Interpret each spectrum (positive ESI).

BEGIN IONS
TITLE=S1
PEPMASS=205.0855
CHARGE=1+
104.0003 84
106.0701 70
121.0291 195 C7H5O2+ loss of C5H8O
121.0660 69
123.0799 65 C8H11O+ loss of C4H2O2
138.9046 112
143.0084 72
143.9751 89
147.9675 76
149.0232 999 C8H5O3+ loss of C4H8
150.0229 171
150.9896 100
151.0252 97
151.1094 90
152.9623 87
159.9886 92
160.9782 84
161.0640 72
164.9545 75
166.9783 142
167.0340 87
175.9645 72
180.9572 112
184.9842 162
186.1078 114
198.9729 117
203.1245 75
203.1783 98
END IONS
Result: Composition C12H13O3+; not identified further. RT 9.5 min.

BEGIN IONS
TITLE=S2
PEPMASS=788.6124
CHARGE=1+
109.0968 76
151.1437 63
184.0729 999 C5H15NO4P+
184.1108 63 C13H14N+
184.9330 55
185.0726 97
242.8476 52
264.8530 60
265.2568 113
267.2685 62 C18H35O+
314.1529 69
329.2469 58 C22H33O2+
338.9767 53
347.6797 67
354.3532 59
360.3257 65 C24H42NO+
434.0709 77
451.8372 57
481.1170 70
559.0402 55
580.5426 53
604.7460 58
605.5475 228 C39H73O4+ loss of C5H14NO4P
606.5478 178
607.5551 63
678.4775 73
786.6156 57
788.6227 161
END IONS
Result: PC 36:1, C44H86NO8P, [M+H]+; phosphatidylcholine by its class-specific fragments. RT 12.3 min.

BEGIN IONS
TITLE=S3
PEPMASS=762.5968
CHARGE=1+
141.1108 43
144.8304 46
159.9610 41
173.1388 53
184.0721 999 C5H15NO4P+
184.1154 42
185.0757 105
233.9536 41
268.8305 52
281.9983 47
317.1688 44 C12H30O7P+
319.2750 52
351.2468 48
371.1728 41
375.3356 57
378.7553 49
392.0537 45
393.2936 111
393.3615 46
404.8973 41
417.1559 47
491.7656 44
524.3745 50
556.9182 42
565.3933 48
739.9259 48
741.9223 44
760.7410 44
END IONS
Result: Fragments are those of a phosphatidylcholine. Mass fits PC 34:0, C42H84NO8P, as [M+H]+. RT 12.4 min.

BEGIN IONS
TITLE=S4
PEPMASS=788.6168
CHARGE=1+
63.0321 67
93.0030 77
93.0720 49
108.9876 53
125.0050 60
166.0627 46 C5H13NO3P+
184.0740 999
185.0786 94
199.0923 54
202.0962 54
246.2594 47
301.2169 47 C20H29O2+
323.9473 45
326.2159 58
338.1856 63 C18H29NO3P+
371.2140 56
421.3227 54
449.2526 64
451.8279 45
485.1534 47
504.3543 85
595.8576 48
600.8122 54
605.5536 177
606.3647 45
607.0844 54
618.8808 50
788.6210 77 precursor
END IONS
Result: Lipid: PC 36:1 (C44H86NO8P, [M+H]+). Sum composition; the individual chains are not resolved. RT 12.5 min.

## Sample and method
Organism: Homo sapiens
Instrument: maXis
Study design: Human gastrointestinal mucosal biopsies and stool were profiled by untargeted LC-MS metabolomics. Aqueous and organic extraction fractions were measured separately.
Method: aqueous extract, maXis
Material: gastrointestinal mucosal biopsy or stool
Study: Human dataset
Repository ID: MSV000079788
